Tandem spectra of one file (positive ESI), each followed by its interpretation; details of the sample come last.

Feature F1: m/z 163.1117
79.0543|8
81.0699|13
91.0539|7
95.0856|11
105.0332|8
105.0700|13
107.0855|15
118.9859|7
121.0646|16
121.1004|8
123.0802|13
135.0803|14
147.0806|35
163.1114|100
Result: Composition C11H15O+; not identified further. Observed at 62 s.
Peak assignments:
- 79.0543 C6H7+ loss of C5H8O
- 81.0699 C6H9+ loss of C5H6O
- 91.0539 C7H7+ loss of C4H8O
- 95.0856 C7H11+ loss of C4H4O
- 105.0332 C7H5O+ loss of C4H10
- 105.0700 C8H9+ loss of C3H6O
- 107.0855 C8H11+ loss of C3H4O
- 121.0646 C8H9O+ loss of C3H6
- 121.1004 C9H13+ loss of C2H2O
- 123.0802 C8H11O+ loss of C3H4
- 135.0803 C9H11O+ loss of C2H4
- 147.0806 C10H11O+ loss of CH4
- 163.1114 C11H15O+ precursor

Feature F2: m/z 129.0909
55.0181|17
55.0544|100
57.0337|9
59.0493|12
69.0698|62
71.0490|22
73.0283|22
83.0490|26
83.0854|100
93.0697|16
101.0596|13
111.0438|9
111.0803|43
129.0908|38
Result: Likely formula C7H12O2 ([M+H]+, ion C7H13O2+). Observed at 66 s.
Peak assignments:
- 55.0181 C3H3O+ loss of C4H10O
- 55.0544 C4H7+ loss of C3H6O2
- 57.0337 C3H5O+ loss of C4H8O
- 59.0493 C3H7O+ loss of C4H6O
- 69.0698 C5H9+ loss of C2H4O2
- 71.0490 C4H7O+ loss of C3H6O
- 73.0283 C3H5O2+ loss of C4H8
- 83.0490 C5H7O+ loss of C2H6O
- 83.0854 C6H11+ loss of CH2O2
- 93.0697 C7H9+ loss of 2 H2O
- 101.0596 C5H9O2+ loss of C2H4
- 111.0803 C7H11O+ loss of H2O
- 129.0908 C7H13O2+ precursor

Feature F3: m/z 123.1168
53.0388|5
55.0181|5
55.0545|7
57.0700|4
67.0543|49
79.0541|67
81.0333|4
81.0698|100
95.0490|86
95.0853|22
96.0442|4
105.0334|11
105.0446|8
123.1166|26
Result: Composition C9H15+; not identified further. Observed at 70 s.
Peak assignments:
- 53.0388 C4H5+ loss of C5H10
- 55.0545 C4H7+ loss of C5H8
- 67.0543 C5H7+ loss of C4H8
- 79.0541 C6H7+ loss of C3H8
- 81.0698 C6H9+ loss of C3H6
- 95.0853 C7H11+ loss of C2H4
- 123.1166 C9H15+ precursor

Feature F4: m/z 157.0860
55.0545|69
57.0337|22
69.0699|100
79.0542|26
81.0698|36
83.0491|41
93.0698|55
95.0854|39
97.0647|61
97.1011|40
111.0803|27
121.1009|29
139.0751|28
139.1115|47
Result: Likely formula C8H12O3 ([M+H]+, ion C8H13O3+). Observed at 70 s.
Peak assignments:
- 55.0545 C4H7+
- 57.0337 C3H5O+
- 69.0699 C5H9+ loss of C3H4O3
- 79.0542 C6H7+ loss of C2H6O3
- 81.0698 C6H9+ loss of C2H4O3
- 83.0491 C5H7O+ loss of C3H6O2
- 93.0698 C7H9+ loss of CH2O2 + H2O
- 95.0854 C7H11+ loss of CH2O3
- 97.0647 C6H9O+ loss of C2H4O2
- 111.0803 C7H11O+ loss of CH2O2
- 139.0751 C8H11O2+ loss of H2O

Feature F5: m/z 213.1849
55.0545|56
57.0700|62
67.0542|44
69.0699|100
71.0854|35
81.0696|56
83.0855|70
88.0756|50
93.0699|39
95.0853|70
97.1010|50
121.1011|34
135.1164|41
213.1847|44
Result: Composition C13H25O2+; not identified further. Observed at 77 s.
Possible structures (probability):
- 0.04 13-Hydroxytridecanoic acid, O=C(O)CCCCCCCCCCCCO as [M+H-H2O]+
- 0.04 delta-Tridecalactone, CCCCCCCCC1CCCC(=O)O1 as [M+H]+
- 0.03 8-hydroxytridecanoic acid, CCCCCC(O)CCCCCCC(=O)O as [M+H-H2O]+
- 0.89 none of these
Peak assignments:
- 55.0545 C4H7+
- 57.0700 C4H9+
- 67.0542 C5H7+
- 69.0699 C5H9+
- 71.0854 C5H11+
- 81.0696 C6H9+
- 83.0855 C6H11+
- 93.0699 C7H9+
- 95.0853 C7H11+
- 97.1010 C7H13+
- 135.1164 C10H15+ loss of C3H10O2
- 213.1847 C13H25O2+ precursor

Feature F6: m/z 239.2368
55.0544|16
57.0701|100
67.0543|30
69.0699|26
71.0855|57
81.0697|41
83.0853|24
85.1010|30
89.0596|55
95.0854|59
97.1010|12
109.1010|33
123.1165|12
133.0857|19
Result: Level 3: related to the [M+H-H2O]+ ion of stearic acid, CCCCCCCCCCCCCCCCCC(=O)O, with -C2H4 (-28.0313 Da). Ion formula C16H31O+. Treat the relationship as a lead only. Observed at 84 s.
Peak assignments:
- 55.0544 C4H7+
- 57.0701 C4H9+
- 67.0543 C5H7+
- 69.0699 C5H9+
- 71.0855 C5H11+
- 81.0697 C6H9+
- 83.0853 C6H11+
- 85.1010 C6H13+
- 95.0854 C7H11+
- 97.1010 C7H13+
- 109.1010 C8H13+
- 123.1165 C9H15+

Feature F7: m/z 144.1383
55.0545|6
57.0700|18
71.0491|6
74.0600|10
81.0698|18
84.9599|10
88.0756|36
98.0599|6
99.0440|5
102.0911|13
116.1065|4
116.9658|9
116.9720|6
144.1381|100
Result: Likely formula C8H17NO ([M+H]+, ion C8H18NO+). Observed at 85 s.
Possible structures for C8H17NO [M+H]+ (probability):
- 0.39 Octanamide, CCCCCCCC(N)=O
- 0.03 6-methylheptanamide, CC(C)CCCCC(N)=O
- 0.58 none of these
Peak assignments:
- 55.0545 C4H7+ loss of C4H11NO
- 57.0700 C4H9+ loss of C4H9NO
- 71.0491 C4H7O+ loss of C4H11N
- 74.0600 C3H8NO+ loss of C5H10
- 81.0698 C6H9+ loss of C2H9NO
- 88.0756 C4H10NO+ loss of C4H8
- 102.0911 C5H12NO+ loss of C3H6
- 116.1065 C6H14NO+ loss of C2H4
- 144.1381 C8H18NO+ precursor

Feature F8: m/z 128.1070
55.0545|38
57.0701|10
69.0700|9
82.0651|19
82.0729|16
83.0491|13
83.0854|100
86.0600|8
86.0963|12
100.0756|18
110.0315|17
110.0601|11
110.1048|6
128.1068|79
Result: Composition C7H14NO+; not identified further. Observed at 89 s.
Peak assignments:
- 55.0545 C4H7+ loss of C3H7NO
- 57.0701 C4H9+ loss of C3H5NO
- 69.0700 C5H9+ loss of C2H5NO
- 82.0651 C5H8N+ loss of C2H6O
- 83.0491 C5H7O+ loss of C2H7N
- 83.0854 C6H11+ loss of CH3NO
- 86.0600 C4H8NO+ loss of C3H6
- 86.0963 C5H12N+ loss of C2H2O
- 100.0756 C5H10NO+ loss of C2H4
- 128.1068 C7H14NO+ precursor

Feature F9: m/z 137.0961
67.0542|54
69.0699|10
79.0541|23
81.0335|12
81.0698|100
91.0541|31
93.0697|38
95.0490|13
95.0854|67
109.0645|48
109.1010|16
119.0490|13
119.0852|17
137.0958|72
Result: Composition C9H13O+; not identified further. Observed at 97 s.
Peak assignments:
- 67.0542 C5H7+ loss of C4H6O
- 69.0699 C5H9+ loss of C4H4O
- 79.0541 C6H7+ loss of C3H6O
- 81.0335 C5H5O+ loss of C4H8
- 81.0698 C6H9+ loss of C3H4O
- 91.0541 C7H7+ loss of C2H6O
- 93.0697 C7H9+ loss of C2H4O
- 95.0490 C6H7O+ loss of C3H6
- 95.0854 C7H11+ loss of C2H2O
- 109.0645 C7H9O+ loss of C2H4
- 109.1010 C8H13+ loss of CO
- 119.0852 C9H11+ loss of H2O
- 137.0958 C9H13O+ precursor

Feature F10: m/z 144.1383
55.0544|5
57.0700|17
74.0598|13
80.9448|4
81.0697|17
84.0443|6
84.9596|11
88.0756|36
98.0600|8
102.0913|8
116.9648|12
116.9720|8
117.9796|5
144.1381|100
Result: Likely formula C8H17NO ([M+H]+, ion C8H18NO+). Observed at 113 s.
Possible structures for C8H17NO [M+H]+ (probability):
- 0.39 Octanamide, CCCCCCCC(N)=O
- 0.03 6-methylheptanamide, CC(C)CCCCC(N)=O
- 0.58 none of these
Peak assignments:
- 55.0544 C4H7+ loss of C4H11NO
- 57.0700 C4H9+ loss of C4H9NO
- 74.0598 C3H8NO+ loss of C5H10
- 81.0697 C6H9+ loss of C2H9NO
- 88.0756 C4H10NO+ loss of C4H8
- 102.0913 C5H12NO+ loss of C3H6
- 144.1381 C8H18NO+ precursor

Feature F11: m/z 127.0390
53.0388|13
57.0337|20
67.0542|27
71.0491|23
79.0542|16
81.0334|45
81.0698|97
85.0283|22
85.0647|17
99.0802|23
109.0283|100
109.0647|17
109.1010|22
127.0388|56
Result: Composition C6H7O3+; not identified further. Observed at 118 s.
Peak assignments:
- 53.0388 C4H5+ loss of C2H2O3
- 57.0337 C3H5O+ loss of C3H2O2
- 71.0491 C4H7O+ loss of C2O2
- 81.0334 C5H5O+ loss of CH2O2
- 85.0283 C4H5O2+ loss of C2H2O
- 109.0283 C6H5O2+ loss of H2O
- 127.0388 C6H7O3+ precursor

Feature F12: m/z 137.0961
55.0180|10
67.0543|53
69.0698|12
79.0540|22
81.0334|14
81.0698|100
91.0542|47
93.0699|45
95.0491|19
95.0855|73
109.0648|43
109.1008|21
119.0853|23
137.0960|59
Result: Composition C9H13O+; not identified further. Observed at 126 s.
Peak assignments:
- 55.0180 C3H3O+ loss of C6H10
- 67.0543 C5H7+ loss of C4H6O
- 69.0698 C5H9+ loss of C4H4O
- 79.0540 C6H7+ loss of C3H6O
- 81.0334 C5H5O+ loss of C4H8
- 81.0698 C6H9+ loss of C3H4O
- 91.0542 C7H7+ loss of C2H6O
- 93.0699 C7H9+ loss of C2H4O
- 95.0491 C6H7O+ loss of C3H6
- 95.0855 C7H11+ loss of C2H2O
- 109.0648 C7H9O+ loss of C2H4
- 109.1008 C8H13+ loss of CO
- 119.0853 C9H11+ loss of H2O
- 137.0960 C9H13O+ precursor

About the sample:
Mass spectrometer: Q Exactive
Study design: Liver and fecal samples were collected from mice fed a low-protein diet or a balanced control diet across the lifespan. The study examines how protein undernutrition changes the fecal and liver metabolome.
Run type: blank
Dataset: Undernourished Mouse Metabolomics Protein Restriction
